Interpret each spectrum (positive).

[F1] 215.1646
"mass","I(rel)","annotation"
"81.070","0.08","C6H9+"
"83.086","0.10","C6H11+"
"95.050","0.02",""
"95.086","0.20","C7H11+"
"97.065","0.03",""
"99.080","0.02",""
"109.102","0.05","C8H13+"
"113.096","0.07","C7H13O+"
"123.081","0.10",""
"127.076","0.04",""
"137.133","0.41","C10H17+ (C2H6O3 lost)"
"139.112","0.04","C9H15O+ (C3H8O2 lost)"
"141.091","0.15","C8H13O2+ (C4H10O lost)"
"151.076","0.02",""
"151.149","0.10","C11H19+ (CH2O2 + H2O lost)"
"155.070","0.02",""
"155.143","1.00","C10H19O+ (C2H4O2 lost)"
"169.087","0.02",""
"169.101","0.02",""
"169.159","0.19","C11H21O+ (CH2O2 lost)"
"197.154","0.62","C12H21O2+ (H2O lost)"
"215.163","0.03","C12H23O3+ (precursor)"
What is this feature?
Likely formula C12H22O3 ([M+H]+, ion C12H23O3+). It comes off at 468 s.

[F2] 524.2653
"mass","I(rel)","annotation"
"146.097","0.01",""
"147.105","0.04","C10H13N+•"
"148.112","0.02","C10H14N+"
"160.113","0.01",""
"172.113","0.01",""
"174.128","0.01",""
"183.105","0.01",""
"198.129","0.04","C14H16N+"
"238.160","0.01",""
"278.190","0.01",""
"394.238","0.09","C25H32NO3+"
"420.254","0.22","C27H34NO3+"
"433.282","0.01",""
"436.249","0.40","C27H34NO4+ (C3H4O3 lost)"
"464.244","0.04","C28H34NO5+ (C2H4O2 lost)"
"524.265","1.00","C30H38NO7+ (precursor)"
What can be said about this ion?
Ion formula probably C30H38NO7+. It comes off at 492 s.

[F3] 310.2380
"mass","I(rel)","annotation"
"81.070","0.14","C6H9+"
"93.070","0.09","C7H9+"
"95.049","0.10","C6H7O+"
"95.086","0.10","C7H11+"
"105.070","0.09","C8H9+"
"107.086","0.10","C8H11+"
"109.101","0.09","C8H13+"
"121.102","0.11","C9H13+"
"127.112","0.37","C8H15O+"
"131.086","0.17","C10H11+"
"147.117","0.11","C11H15+"
"149.096","0.46","C10H13O+"
"163.112","0.11","C11H15O+"
"179.143","0.23","C12H19O+"
"229.195","0.09","C17H25+ (CH7NO3 lost)"
"247.170","0.12","C16H23O2+ (C2H9NO lost)"
"247.206","1.00","C17H27O+ (CH5NO2 lost)"
"275.166","0.11",""
"275.201","0.69","C18H27O2+ (H2O + NH3 lost)"
"292.227","0.17","C18H30NO2+ (H2O lost)"
"293.176","0.22",""
"293.212","0.32","C18H29O3+ (NH3 lost)"
What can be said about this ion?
Composition C18H32NO3+; not identified further. It comes off at 591 s.

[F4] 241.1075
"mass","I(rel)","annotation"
"95.086","0.01",""
"107.086","0.01",""
"109.101","0.01",""
"121.065","0.02",""
"121.101","0.02",""
"123.081","0.01",""
"131.086","0.01",""
"135.081","0.15","C9H11O+"
"139.075","0.02",""
"149.096","0.02",""
"159.081","0.01",""
"163.076","0.03",""
"163.112","0.01",""
"177.091","0.04",""
"177.128","0.01",""
"181.086","1.00","C10H13O3+ (C2H4O2 lost)"
"195.102","0.10","C11H15O3+ (CH2O2 lost)"
"205.086","0.01",""
"205.123","0.02",""
"223.094","0.03",""
"223.134","0.02",""
"241.105","0.04","C12H17O5+ (precursor)"
Identity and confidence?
Composition C12H17O5+; not identified further. It comes off at 286 s.

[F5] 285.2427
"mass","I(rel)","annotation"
"81.070","0.14","C6H9+"
"83.086","0.06","C6H11+"
"85.101","0.21","C6H13+"
"89.060","0.04",""
"93.070","0.02","C7H9+"
"95.086","0.27","C7H11+"
"97.101","0.07","C7H13+"
"103.075","0.05","C5H11O2+"
"109.101","0.14","C8H13+"
"111.117","0.05","C8H15+"
"119.085","0.03","C9H11+"
"121.101","0.03","C9H13+"
"123.117","0.06","C9H15+"
"137.133","0.04","C10H17+"
"153.090","0.02",""
"161.096","0.03",""
"211.206","0.06","C14H27O+ (C3H6O2 lost)"
"229.086","0.17",""
"229.217","0.05","C14H29O2+ (C3H4O lost)"
"240.233","0.03",""
"262.140","0.04",""
"285.243","1.00","C17H33O3+ (precursor)"
What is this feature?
Composition C17H33O3+; not identified further. It comes off at 576 s.

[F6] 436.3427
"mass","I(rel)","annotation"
"149.024","1.00","C8H5O3+"
"167.034","0.17","C8H7O4+"
"232.236","0.04",""
"331.731","0.03",""
"353.850","0.03",""
"356.296","0.19","C24H38NO+ (C2H8O3 lost)"
"356.336","0.04",""
Annotation?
Composition C26H46NO4+; not identified further. Class: Benzene and substituted derivatives. It comes off at 392 s.
Structure candidates for C26H42O4 [M+NH4]+, most likely first: 0.17 Dinonyl phthalate, CCCCCCCCCOC(=O)c1ccccc1C(=O)OCCCCCCCCC; 0.07 2-octadecoxycarbonylbenzoic acid, CCCCCCCCCCCCCCCCCCOC(=O)c1ccccc1C(=O)O; 0.06 Octyl decyl phthalate, CCCCCCCCCCOC(=O)c1ccccc1C(=O)OCCCCCCCC; 0.04 bis(2-ethylheptyl) benzene-1,2-dicarboxylate, CCCCCC(CC)COC(=O)c1ccccc1C(=O)OCC(CC)CCCCC; 0.66 something else

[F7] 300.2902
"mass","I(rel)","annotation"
"85.101","0.02","C6H13+"
"86.060","0.01",""
"89.060","0.02",""
"100.076","0.02","C5H10NO+"
"104.071","0.19","C4H10NO2+"
"133.086","0.01",""
"259.131","0.01",""
"282.280","0.14","C18H36NO+ (H2O lost)"
"283.175","0.01",""
"300.290","1.00","C18H38NO2+ (precursor)"
Identity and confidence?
Likely formula C18H37NO2 ([M+H]+, ion C18H38NO2+). It comes off at 599 s.

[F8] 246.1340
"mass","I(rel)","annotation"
"79.054","0.02",""
"81.070","0.11","C6H9+"
"107.086","0.02",""
"109.065","0.81","C7H9O+"
"111.044","0.06","C6H7O2+"
"123.081","0.14","C8H11O+"
"123.117","0.03",""
"127.075","0.04",""
"135.081","0.03",""
"141.091","0.05","C8H13O2+"
"151.076","0.03",""
"165.128","0.02",""
"169.086","1.00","C9H13O3+ (C2H7NO2 lost)"
"175.112","0.02",""
"183.138","0.02",""
"187.097","0.06","C9H15O4+ (C2H5NO lost)"
"193.122","0.07",""
"211.099","0.01",""
"211.133","0.02",""
"229.108","0.15","C11H17O5+ (NH3 lost)"
"229.144","0.02",""
What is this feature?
Composition C11H20NO5+; not identified further. It comes off at 314 s.

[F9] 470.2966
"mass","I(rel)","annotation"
"83.086","0.01",""
"89.060","0.06","C4H9O2+"
"97.101","0.04","C7H13+"
"99.044","0.02",""
"107.086","0.02",""
"125.096","0.05","C8H13O+"
"133.086","0.03",""
"189.112","0.02",""
"197.117","0.02",""
"215.128","1.00","C11H19O4+"
"259.155","0.11",""
"303.181","0.09",""
"347.207","0.04",""
"391.234","0.02",""
"435.259","0.10","C21H39O9+ (H2O + NH3 lost)"
"453.269","0.01",""
Best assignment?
Likely formula C21H40O10 ([M+NH4]+, ion C21H44NO10+). It comes off at 388 s.
Structure candidates for C21H40O10 [M+NH4]+, most likely first: 0.21 O=C(O)CCCCCCCC(=O)OCCOCCOCCOCCOCCOCCO (in silico); 0.79 something else

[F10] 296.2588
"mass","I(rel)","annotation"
"81.070","0.54","C6H9+"
"83.086","0.13","C6H11+"
"85.101","0.24","C6H13+"
"93.070","0.13","C7H9+"
"95.086","0.64","C7H11+"
"97.101","0.13","C7H13+"
"107.086","0.14","C8H11+"
"109.101","0.46","C8H13+"
"113.096","0.30","C7H13O+"
"121.101","0.22","C9H13+"
"123.117","0.15","C9H15+"
"125.096","0.12","C8H13O+"
"133.101","0.18","C10H13+"
"135.117","0.20","C10H15+"
"149.133","0.16","C11H17+"
"163.148","0.10","C12H19+"
"167.143","0.10","C11H19O+"
"195.138","0.12","C12H19O2+"
"243.212","0.09","C18H27+ (2 H2O + NH3 lost)"
"261.221","0.11","C18H29O+ (H2O + NH3 lost)"
"279.232","1.00","C18H31O2+ (NH3 lost)"
"296.259","0.23","C18H34NO2+ (precursor)"
Best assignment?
Composition C18H34NO2+; not identified further. It comes off at 612 s.

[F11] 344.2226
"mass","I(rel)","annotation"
"89.060","0.01",""
"120.094","0.01",""
"133.086","0.01",""
"137.096","0.02","C9H13O+"
"150.128","0.01",""
"162.128","0.06","C11H16N+"
"164.144","0.03","C11H18N+"
"176.143","0.04","C12H18N+"
"177.152","0.16","C12H19N+•"
"202.159","0.16","C14H20N+"
"214.160","0.02",""
"229.183","0.02",""
"254.190","0.01",""
"256.206","0.01",""
"263.129","0.01",""
"272.201","0.01",""
"281.139","0.01",""
"282.221","0.04","C20H28N+ (CH2O3 lost)"
"291.124","0.01",""
"300.233","0.42","C20H30NO+ (CO2 lost)"
"309.134","0.02",""
"344.223","1.00","C21H30NO3+ (precursor)"
Best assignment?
Likely formula C21H29NO3 ([M+H]+, ion C21H30NO3+). Class: Pyridines and derivatives. It comes off at 310 s.
Structure candidates for C21H29NO3 [M+H]+, most likely first: 0.30 CCc1cc(CCC2(C3CCCC3)CC(=O)CC(=O)O2)cc(CC)n1; 0.70 something else

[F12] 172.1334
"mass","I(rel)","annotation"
"81.070","0.05","C6H9+ (C3H9NO2 lost)"
"83.086","0.05","C6H11+ (C3H7NO2 lost)"
"85.065","0.02",""
"91.054","0.03",""
"93.070","0.03",""
"95.086","0.07","C7H11+ (C2H7NO2 lost)"
"107.951","0.02",""
"109.101","1.00","C8H13+ (CH5NO2 lost)"
"111.081","0.05","C7H11O+ (C2H7NO lost)"
"112.084","0.02",""
"119.086","0.08","C9H11+ (2 H2O + NH3 lost)"
"125.096","0.01",""
"125.961","0.04",""
"126.091","0.01",""
"126.100","0.02",""
"130.967","0.04",""
"137.096","0.06","C9H13O+ (H2O + NH3 lost)"
"148.977","0.14",""
"155.107","0.09","C9H15O2+ (NH3 lost)"
"172.133","0.04","C9H18NO2+ (precursor)"
Identity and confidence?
Composition C9H18NO2+; not identified further. It comes off at 259 s.

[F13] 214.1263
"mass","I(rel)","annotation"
"102.001","1.00","C3H4NOS+"
"131.930","0.02",""
"149.941","0.04",""
"150.014","0.02",""
"214.126","0.48","C11H20NOS+ (precursor)"
What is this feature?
Best structure, with high confidence: Octhilinone, CCCCCCCCn1sccc1=O (C11H19NOS, [M+H]+). It comes off at 566 s.
Structure candidates for C11H19NOS [M+H]+, most likely first: 0.93 Octhilinone, CCCCCCCCn1sccc1=O; 0.03 2-octoxy-1,3-thiazole, CCCCCCCCOc1nccs1; 0.04 something else

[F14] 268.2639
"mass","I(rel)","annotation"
"81.070","0.08","C6H9+"
"85.102","0.13","C6H13+"
"93.070","0.06","C7H9+"
"95.086","0.11","C7H11+"
"97.101","0.05","C7H13+"
"107.085","0.03","C8H11+"
"109.101","0.07","C8H13+"
"111.117","0.02","C8H15+"
"113.096","0.19","C7H13O+"
"119.086","0.03","C9H11+"
"121.101","0.09","C9H13+"
"123.080","0.03","C8H11O+"
"123.117","0.03","C9H15+"
"125.096","0.08","C8H13O+"
"135.117","0.03","C10H15+"
"139.112","0.04","C9H15O+"
"141.127","0.04","C9H17O+"
"155.107","0.07",""
"205.196","0.03","C15H25+ (C2H9NO lost)"
"233.190","0.04",""
"251.201","0.16",""
"268.264","1.00","C17H34NO+ (precursor)"
Which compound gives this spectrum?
Composition C17H34NO+; not identified further. Another ion of the same compound would help confirm this. It comes off at 579 s.

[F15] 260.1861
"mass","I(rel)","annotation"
"80.050","0.13","C5H6N+"
"81.070","0.29","C6H9+"
"91.055","0.14","C7H7+"
"93.070","0.19","C7H9+"
"95.086","0.20","C7H11+"
"105.070","0.20","C8H9+"
"107.085","0.22","C8H11+"
"110.060","0.17","C6H8NO+"
"119.086","0.13","C9H11+"
"121.101","0.15","C9H13+"
"133.101","0.14","C10H13+"
"135.117","0.14","C10H15+"
"147.117","0.18","C11H15+"
"161.133","0.16","C12H17+ (CH9NO4 lost)"
"178.159","0.12","C12H20N+ (CH6O4 lost)"
"189.128","0.15","C13H17O+ (H9NO3 lost)"
"190.953","0.13",""
"206.154","1.00","C13H20NO+ (3 H2O lost)"
"207.139","0.20","C13H19O2+ (2 H2O + NH3 lost)"
"224.165","0.95","C13H22NO2+ (2 H2O lost)"
"242.175","0.93","C13H24NO3+ (H2O lost)"
"260.187","0.69","C13H26NO4+ (precursor)"
What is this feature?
Composition C13H26NO4+; not identified further. It comes off at 258 s.

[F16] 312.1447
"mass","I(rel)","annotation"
"80.050","0.10","C5H6N+"
"88.039","0.10","C3H6NO2+"
"95.086","0.15","C7H11+"
"119.086","0.05","C9H11+"
"126.055","0.09","C6H8NO2+"
"133.101","0.09","C10H13+"
"152.071","0.09","C8H10NO2+"
"157.101","0.03","C12H13+"
"161.096","0.19","C11H13O+"
"175.112","0.10","C12H15O+"
"191.107","0.07","C12H15O2+"
"193.123","0.18","C12H17O2+"
"198.077","0.06","C9H12NO4+"
"202.123","0.09","C13H16NO+"
"203.107","0.10","C13H15O2+"
"220.133","0.17","C13H18NO2+ (C2H4O4 lost)"
"230.118","0.06","C14H16NO2+ (CH6O4 lost)"
"248.128","0.23","C14H18NO3+ (CH2O2 + H2O lost)"
"266.139","0.78","C14H20NO4+ (CH2O2 lost)"
"276.124","0.03","C15H18NO4+ (2 H2O lost)"
"294.134","0.09","C15H20NO5+ (H2O lost)"
"312.145","1.00","C15H22NO6+ (precursor)"
Best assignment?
Level 2: 3-Pyrrolidineacetic acid, 2-carboxy-4-[(1Z,3E,5R)-5-carboxy-1-methyl-1,3-hexadien-1-yl]-, (2S,3S,4S)- | C15H21NO6 | [M+H]+ | CC(=CC=CC(C)C(=O)O)C1CNC(C(=O)O)C1CC(=O)O A positional isomer or stereoisomer could give the same spectrum. It comes off at 204 s.

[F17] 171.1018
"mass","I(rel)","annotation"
"81.070","0.02","C6H9+ (C3H6O3 lost)"
"83.049","0.03",""
"83.086","0.29","C6H11+ (C3H4O3 lost)"
"88.953","0.16",""
"89.071","0.04",""
"91.054","0.02","C7H7+ (C2H8O3 lost)"
"93.070","0.26","C7H9+ (C2H6O3 lost)"
"97.008","0.10",""
"97.065","0.03",""
"106.963","0.06",""
"107.086","0.36","C8H11+ (CH2O2 + H2O lost)"
"109.101","0.02","C8H13+ (CH2O3 lost)"
"111.044","0.05",""
"111.081","1.00","C7H11O+ (C2H4O2 lost)"
"120.024","0.06",""
"124.974","0.03",""
"125.060","0.04","C7H9O2+ (C2H6O lost)"
"125.096","0.74","C8H13O+ (CH2O2 lost)"
"130.008","0.08",""
"148.019","0.15",""
"153.055","0.03",""
"153.091","0.22","C9H13O2+ (H2O lost)"
Identity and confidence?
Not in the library, but it fragments like 3-phenyllactic acid (O=C(O)C(O)Cc1ccccc1) offset by +4.0313 = +H4. That gives C9H14O3 ([M+H]+). The link is tentative. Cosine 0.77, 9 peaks. It comes off at 253 s.

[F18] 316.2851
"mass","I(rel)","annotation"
"81.070","0.89","C6H9+"
"83.086","0.75","C6H11+"
"95.086","1.00","C7H11+"
"97.101","0.76","C7H13+"
"107.086","0.31","C8H11+"
"109.101","0.64","C8H13+"
"111.117","0.32","C8H15+"
"119.086","0.30","C9H11+"
"121.101","0.34","C9H13+"
"123.117","0.42","C9H15+"
"133.101","0.35","C10H13+"
"135.117","0.19","C10H15+"
"141.128","0.21","C9H17O+"
"147.118","0.28","C11H15+"
"155.143","0.22","C10H19O+"
"161.133","0.26","C12H17+"
"245.227","0.85","C18H29+ (H9NO3 lost)"
"263.238","0.80","C18H31O+ (2 H2O + NH3 lost)"
"280.264","0.45","C18H34NO+ (2 H2O lost)"
"281.248","0.24","C18H33O2+ (H2O + NH3 lost)"
"298.275","0.28","C18H36NO2+ (H2O lost)"
"299.259","0.23","C18H35O3+ (NH3 lost)"
What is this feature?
Composition C18H38NO3+; not identified further. It comes off at 562 s.

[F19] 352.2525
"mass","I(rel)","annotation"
"79.055","0.02",""
"81.070","0.08","C6H9+"
"82.889","0.02",""
"83.086","0.06","C6H11+"
"93.070","0.02",""
"95.086","0.13","C7H11+"
"97.101","0.04","C7H13+"
"105.996","0.06","C2H4NO2S+"
"109.101","0.10","C8H13+"
"123.117","0.04","C9H15+"
"124.007","0.55","C2H6NO3S+"
"127.077","0.02",""
"173.993","0.02",""
"194.116","0.02",""
"252.270","0.10","C17H34N+ (H4O4S lost)"
"299.201","0.02",""
"317.216","0.02",""
"334.242","1.00","C17H36NO3S+ (H2O lost)"
"352.251","0.30","C17H38NO4S+ (precursor)"
Which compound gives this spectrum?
Likely formula C17H37NO4S ([M+H]+, ion C17H38NO4S+). It comes off at 585 s.
Structure candidates for C17H37NO4S [M+H]+, most likely first: 0.30 Capnine, CC(C)CCCCCCCCCCCC(O)C(N)CS(=O)(=O)O; 0.08 CCCCCCCCCCCCCCC(O)C(N)CS(=O)(=O)O (in silico); 0.62 something else

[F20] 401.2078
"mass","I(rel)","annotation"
"100.039","0.03","C4H6NO2+"
"107.049","0.01",""
"117.070","0.01",""
"133.065","0.01",""
"135.081","0.16","C9H11O+"
"145.065","0.02",""
"145.101","0.03","C11H13+"
"147.081","0.04","C10H11O+"
"155.086","0.01",""
"161.096","0.13","C11H13O+"
"173.096","0.28","C12H13O+"
"190.123","0.01",""
"191.107","0.01",""
"208.133","0.01",""
"234.113","0.57","C13H16NO3+"
"383.190","0.01",""
"401.208","1.00","C22H29N2O5+ (precursor)"
What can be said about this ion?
Likely formula C22H28N2O5 ([M+H]+, ion C22H29N2O5+). It comes off at 374 s.
Structure candidates for C22H28N2O5 [M+H]+, most likely first: 0.20 CC(Cc1ccc(OCC2CNC(=O)O2)cc1)NCC(O)COc1ccccc1 (in silico); 0.80 something else

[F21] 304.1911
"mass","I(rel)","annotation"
"93.070","0.05","C7H9+"
"95.086","0.03",""
"105.070","0.04",""
"107.049","1.00","C7H7O+"
"107.086","0.04",""
"133.065","0.19","C9H9O+"
"145.065","0.04",""
"147.081","0.10","C10H11O+"
"147.117","0.14","C11H15+"
"149.133","0.03",""
"159.081","0.03",""
"163.112","0.03",""
"173.096","0.03",""
"175.112","0.05","C12H15O+"
"181.123","0.07","C11H17O2+"
"187.112","0.48","C13H15O+"
"193.122","0.07","C12H17O2+"
"227.144","0.05","C16H19O+ (C2H7NO2 lost)"
"241.159","0.03",""
"251.144","0.03",""
"287.165","0.13","C18H23O3+ (NH3 lost)"
"304.192","0.61","C18H26NO3+ (precursor)"
What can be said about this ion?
Composition C18H26NO3+; not identified further. It comes off at 290 s.

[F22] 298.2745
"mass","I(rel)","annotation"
"81.070","0.75","C6H9+"
"83.086","1.00","C6H11+"
"95.086","0.98","C7H11+"
"97.101","0.89","C7H13+"
"107.086","0.21","C8H11+"
"109.101","0.49","C8H13+"
"111.117","0.37","C8H15+"
"121.101","0.31","C9H13+"
"123.117","0.36","C9H15+"
"133.101","0.34","C10H13+"
"137.133","0.20","C10H17+"
"141.127","0.21","C9H17O+"
"147.117","0.26","C11H15+"
"155.143","0.22","C10H19O+"
"158.191","0.22","C10H24N+"
"161.133","0.29","C12H17+"
"186.221","0.24","C12H28N+"
"193.159","0.20",""
"245.227","0.61","C18H29+ (2 H2O + NH3 lost)"
"263.237","0.43","C18H31O+ (H2O + NH3 lost)"
"280.263","0.20","C18H34NO+ (H2O lost)"
"298.275","0.46","C18H36NO2+ (precursor)"
Annotation?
Composition C18H36NO2+; not identified further. It comes off at 562 s.

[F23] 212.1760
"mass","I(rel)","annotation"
"88.953","0.12",""
"96.081","0.01",""
"106.963","0.03",""
"109.101","0.01",""
"110.096","0.01",""
"124.112","0.01",""
"124.974","0.01",""
"129.980","0.01",""
"147.990","0.05",""
"152.144","0.41","C10H18N+ (CH4N2O lost)"
"167.154","0.01",""
"170.154","1.00","C10H20NO+ (CH2N2 lost)"
"194.166","0.01",""
"212.176","0.85","C11H22N3O+ (precursor)"
Best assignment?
Likely formula C11H21N3O ([M+H]+, ion C11H22N3O+). It comes off at 332 s.

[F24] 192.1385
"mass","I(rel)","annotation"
"91.054","0.03",""
"100.024","0.02",""
"100.076","0.06","C5H10NO+ (C7H8 lost)"
"109.065","0.03",""
"110.009","0.02",""
"119.049","1.00","C8H7O+ (C4H11N lost)"
"128.019","0.16",""
"133.065","0.02",""
"146.030","0.03",""
"146.060","0.02",""
"151.035","0.01",""
"192.139","0.80","C12H18NO+ (precursor)"
What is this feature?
Composition C12H18NO+; not identified further. Class: Benzene and substituted derivatives. It comes off at 467 s.

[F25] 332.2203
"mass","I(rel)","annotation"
"91.054","1.00","C7H7+"
"240.269","0.64",""
"332.222","0.22","C18H31NNaO3+ (precursor)"
Identity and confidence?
Composition C18H31NNaO3+; not identified further. Another ion of the same compound would help confirm this. It comes off at 591 s.

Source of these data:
Source given for the study: environmental samples
Instrument: Q Exactive
Run details: material: coastal water dissolved organic matter (PPL extract)
Study: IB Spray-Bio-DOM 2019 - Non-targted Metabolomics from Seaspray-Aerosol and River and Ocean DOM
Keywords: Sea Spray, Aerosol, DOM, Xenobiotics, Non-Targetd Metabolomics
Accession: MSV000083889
